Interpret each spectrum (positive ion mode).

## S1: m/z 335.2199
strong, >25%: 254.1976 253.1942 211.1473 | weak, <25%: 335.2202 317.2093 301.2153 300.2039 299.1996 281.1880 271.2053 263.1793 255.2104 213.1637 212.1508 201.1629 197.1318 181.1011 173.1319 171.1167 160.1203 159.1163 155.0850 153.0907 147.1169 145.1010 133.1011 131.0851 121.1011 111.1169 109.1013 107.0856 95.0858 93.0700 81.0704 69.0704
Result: Assigned ions: 299.1996 C20H27O2+, 253.1942 C19H25+, 159.1163 C12H15+. C20H31O4+; most likely C20H30O4 as [M+H]+. No structure assigned. Observed at 9.4 min.

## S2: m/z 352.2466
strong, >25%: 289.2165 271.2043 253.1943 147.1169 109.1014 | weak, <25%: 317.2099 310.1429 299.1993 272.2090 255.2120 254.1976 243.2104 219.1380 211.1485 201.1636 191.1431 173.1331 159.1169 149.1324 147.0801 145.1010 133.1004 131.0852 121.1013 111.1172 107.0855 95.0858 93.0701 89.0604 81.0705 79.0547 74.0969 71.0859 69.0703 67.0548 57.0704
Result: Assigned ions: 289.2165 C19H29O2+, 271.2043 C19H27O+, 253.1943 C19H25+. C20H34NO4+; most likely C20H30O4 as [M+NH4]+. No structure assigned. Observed at 9.4 min.

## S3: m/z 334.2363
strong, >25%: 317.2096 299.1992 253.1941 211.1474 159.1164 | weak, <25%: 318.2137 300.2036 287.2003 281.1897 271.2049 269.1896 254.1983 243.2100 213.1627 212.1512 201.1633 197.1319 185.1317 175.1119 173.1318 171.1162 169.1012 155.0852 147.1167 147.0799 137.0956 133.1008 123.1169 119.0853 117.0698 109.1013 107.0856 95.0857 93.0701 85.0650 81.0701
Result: Assigned ions: 317.2096 C20H29O3+, 253.1941 C19H25+, 159.1164 C12H15+. C20H32NO3+; most likely C20H28O3 as [M+NH4]+. No structure assigned. Observed at 9.5 min.
Possible structures for C20H28O3 [M+NH4]+ (probability): 8% CC(C)(O)c1ccc2c(c1)CCC1C(C)(C(=O)O)CCCC21C; 7% CC(C)c1ccc2c(c1)C(O)CC1C(C)(C(=O)O)CCCC21C; 3% Majusanic acid E, CC(CO)c1ccc2c(c1)CCC1C(C)(C(=O)O)CCCC21C; 82% something else

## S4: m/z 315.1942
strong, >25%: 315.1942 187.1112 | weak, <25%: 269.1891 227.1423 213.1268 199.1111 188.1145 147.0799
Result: Neutral losses: CH2O2 (formic acid (or H2O + CO)) to 269.1891, C4H8O2 (C4H8O2) to 227.1423. Neutral formula C20H26O3 ([M+H]+); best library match 1,4a-dimethyl-9-oxo-7-propan-2-yl-3,4,10,10a-tetrahydro-2H-phenanthrene-1-carboxylic acid, SMILES CC(C)c1ccc2c(c1)C(=O)CC1C(C)(C(=O)O)CCCC21C. Isomers are not excluded. Observed at 9.6 min.

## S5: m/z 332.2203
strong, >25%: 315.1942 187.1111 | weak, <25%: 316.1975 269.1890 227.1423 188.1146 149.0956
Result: Peaks explained: 315.1942 C20H27O3+, 269.1890 C19H25O+, 187.1111 C13H15O+, 149.0956 C10H13O+. Composition C20H30NO3+; not identified further. Observed at 9.6 min.

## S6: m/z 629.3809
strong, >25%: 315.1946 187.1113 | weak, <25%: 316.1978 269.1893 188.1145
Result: Fragments: 315.1946 C20H27O3+, 269.1893 C19H25O+, 187.1113 C13H15O+. Composition C40H53O6+; not identified further. Likely class: Prenol lipids. Observed at 9.6 min.

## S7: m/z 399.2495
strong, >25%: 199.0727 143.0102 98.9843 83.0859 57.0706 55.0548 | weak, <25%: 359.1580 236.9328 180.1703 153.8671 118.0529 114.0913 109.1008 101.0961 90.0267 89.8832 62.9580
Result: Main product ions: 199.0727 C6H16O5P+, 83.0859 C6H11+, 57.0706 C4H9+. Formula C18H39O7P, ion [M+H]+. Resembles Tri(butoxyethyl)phosphate (C(COCCCC)OP(=O)(OCCOCCCC)OCCOCCCC) but not peak for peak; possibly an isomer. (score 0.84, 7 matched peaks). Observed at 9.6 min.

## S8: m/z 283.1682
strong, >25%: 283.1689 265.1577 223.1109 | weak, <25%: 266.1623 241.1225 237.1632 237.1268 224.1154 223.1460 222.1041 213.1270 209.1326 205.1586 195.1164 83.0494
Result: Fragment formulas: 265.1577 C19H21O+, 223.1109 C16H15O+, 213.1270 C15H17O+, 195.1164 C15H15+. Composition C19H23O2+; not identified further. Observed at 9.7 min.

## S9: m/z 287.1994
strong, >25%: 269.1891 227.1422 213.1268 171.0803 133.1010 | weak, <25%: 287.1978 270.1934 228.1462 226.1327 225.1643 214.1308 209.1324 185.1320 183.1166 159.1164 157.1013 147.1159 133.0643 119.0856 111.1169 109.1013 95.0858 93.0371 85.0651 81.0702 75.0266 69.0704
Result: Fragment formulas: 269.1891 C19H25O+, 227.1422 C16H19O+, 213.1268 C15H17O+, 171.0803 C12H11O+, 133.1010 C10H13+, 69.0704 C5H9+. Composition C19H27O2+; not identified further. Observed at 9.7 min.

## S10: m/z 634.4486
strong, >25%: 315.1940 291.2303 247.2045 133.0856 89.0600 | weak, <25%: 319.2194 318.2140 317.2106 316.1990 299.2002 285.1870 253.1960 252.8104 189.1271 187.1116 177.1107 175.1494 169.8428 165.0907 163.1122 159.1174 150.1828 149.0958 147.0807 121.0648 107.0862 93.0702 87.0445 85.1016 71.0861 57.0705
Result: Fragment formulas: 247.2045 C17H27O+, 89.0600 C4H9O2+. Formula C33H60O10, ion [M+NH4]+. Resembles Nonoxynol-9 (CCCCCCCCCc1ccc(OCCOCCOCCOCCOCCOCCOCCOCCOCCO)cc1) but not peak for peak; possibly an isomer. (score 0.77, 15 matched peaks). Observed at 9.7 min.

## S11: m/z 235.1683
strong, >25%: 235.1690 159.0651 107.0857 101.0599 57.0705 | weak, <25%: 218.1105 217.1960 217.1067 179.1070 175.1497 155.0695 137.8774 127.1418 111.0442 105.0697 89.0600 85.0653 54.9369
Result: Assigned ions: 107.0857 C8H11+, 57.0705 C4H9+. Composition C15H23O2+; not identified further. Observed at 9.8 min.
Possible structures for C15H22O2 [M+H]+ (probability): 8% Deca-4,6-diyn-1-yl 3-methylbutanoate, CCCC#CC#CCCCOC(=O)CC(C)C; 7% 8-tricyclo[5.2.1.02,6]dec-2(6)-enyl 2-methylbutanoate, CCC(C)C(=O)OC1CC2CC1C1=C2CCC1; 85% something else

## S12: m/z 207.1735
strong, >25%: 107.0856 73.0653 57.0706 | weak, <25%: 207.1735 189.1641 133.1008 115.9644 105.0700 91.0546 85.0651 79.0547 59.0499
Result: Fragment formulas: 107.0856 C8H11+, 105.0700 C8H9+, 85.0651 C5H9O+, 73.0653 C4H9O+, 59.0499 C3H7O+, 57.0706 C4H9+. Composition C14H23O+; not identified further. Observed at 9.8 min.

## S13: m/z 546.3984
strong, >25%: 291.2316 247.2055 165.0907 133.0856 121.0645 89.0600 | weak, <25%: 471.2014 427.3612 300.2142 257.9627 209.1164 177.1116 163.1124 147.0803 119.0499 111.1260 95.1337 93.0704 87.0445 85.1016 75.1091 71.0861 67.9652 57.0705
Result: C29H56NO8+; most likely C29H52O8 as [M+NH4]+. No structure assigned. Likely class: Phenol ethers. Observed at 9.8 min.
Possible structures for C29H52O8 [M+NH4]+ (probability): 49% CCCCCCCCCc1ccc(OCCOCCOCCOCCOCCOCCOCCO)cc1; 6% CCCCCCC(C)(C)c1ccc(OCCOCCOCCOCCOCCOCCOCCO)cc1; 5% CCC(C)CCC(CC)c1ccc(OCCOCCOCCOCCOCCOCCOCCO)cc1; 3% CC(C)CCCCCCc1ccc(OCCOCCOCCOCCOCCOCCOCCO)cc1; 37% something else

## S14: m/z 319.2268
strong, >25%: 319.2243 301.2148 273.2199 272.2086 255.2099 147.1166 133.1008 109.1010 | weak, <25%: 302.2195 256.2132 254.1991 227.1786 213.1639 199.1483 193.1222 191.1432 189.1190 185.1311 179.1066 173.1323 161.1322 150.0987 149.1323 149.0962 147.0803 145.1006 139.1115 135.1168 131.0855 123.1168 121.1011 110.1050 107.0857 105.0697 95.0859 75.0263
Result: Main product ions: 301.2148 C20H29O2+, 273.2199 C19H29O+, 255.2099 C19H27+. Composition C20H31O3+; not identified further. Likely class: Prenol lipids. Observed at 9.8 min.

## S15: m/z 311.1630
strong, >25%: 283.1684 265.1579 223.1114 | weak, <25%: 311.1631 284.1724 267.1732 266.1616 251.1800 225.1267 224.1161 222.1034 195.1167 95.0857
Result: Main product ions: 283.1684 C19H23O2+, 265.1579 C19H21O+, 223.1114 C16H15O+. Composition C20H23O3+; not identified further. Observed at 9.8 min.

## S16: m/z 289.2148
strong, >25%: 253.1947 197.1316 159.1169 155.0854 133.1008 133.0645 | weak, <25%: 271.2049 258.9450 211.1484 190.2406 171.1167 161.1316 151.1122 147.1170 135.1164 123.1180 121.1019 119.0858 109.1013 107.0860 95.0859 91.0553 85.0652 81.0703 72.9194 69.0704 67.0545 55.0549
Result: Assigned ions: 253.1947 C19H25+, 159.1169 C12H15+, 155.0854 C12H11+, 133.1008 C10H13+, 133.0645 C9H9O+, 109.1013 C8H13+. Composition C19H29O2+; not identified further. Observed at 9.8 min.

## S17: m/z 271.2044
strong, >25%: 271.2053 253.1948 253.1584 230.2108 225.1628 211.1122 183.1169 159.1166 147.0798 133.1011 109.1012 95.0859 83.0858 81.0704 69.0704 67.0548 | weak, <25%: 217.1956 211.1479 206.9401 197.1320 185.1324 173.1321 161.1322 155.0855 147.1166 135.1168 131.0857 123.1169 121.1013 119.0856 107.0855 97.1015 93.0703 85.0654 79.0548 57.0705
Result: Peaks explained: 225.1628 C17H21+, 147.0798 C10H11O+, 109.1012 C8H13+, 95.0859 C7H11+, 81.0704 C6H9+, 69.0704 C5H9+. Composition C19H27O+; not identified further. Observed at 9.9 min.
Possible structures for C19H26O [M+H]+ (probability): 9% C=C1CCCC2(C)c3ccc(C(C)C)cc3C(O)CC12; 3% C=C1CCCC2(C)c3ccc(C(C)(C)O)cc3CCC12 (in silico); 88% something else

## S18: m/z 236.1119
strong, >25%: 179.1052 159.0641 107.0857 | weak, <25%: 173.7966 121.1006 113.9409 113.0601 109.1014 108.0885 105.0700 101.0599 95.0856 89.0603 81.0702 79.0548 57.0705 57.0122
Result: Assigned ions: 159.0641 C7H11O4+, 107.0857 C8H11+, 105.0700 C8H9+, 95.0856 C7H11+, 81.0702 C6H9+, 57.0705 C4H9+. C9H18NO6+; most likely C9H14O6 as [M+NH4]+. No structure assigned. Observed at 9.9 min.
Possible structures for C9H14O6 [M+NH4]+ (probability): 23% 1,1-diacetyloxypropan-2-yl acetate, CC(=O)OC(C)C(OC(C)=O)OC(C)=O; 22% triacetin, CC(=O)OCC(COC(C)=O)OC(C)=O; 55% something else

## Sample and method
Organisms in the study include: Bacteria, Fungi
Mass spectrometer: Q Exactive Plus
Study design: Building material coupons (OSB, MDF, gypsum, mold-resistant gypsum) were naturally inoculated at three locations, then wetted or kept dry at high humidity and swabbed over 30 days. Metabolomics, amplicon sequencing and qPCR were used to follow microbial and metabolic succession.
Material: building material coupon swab
Setting: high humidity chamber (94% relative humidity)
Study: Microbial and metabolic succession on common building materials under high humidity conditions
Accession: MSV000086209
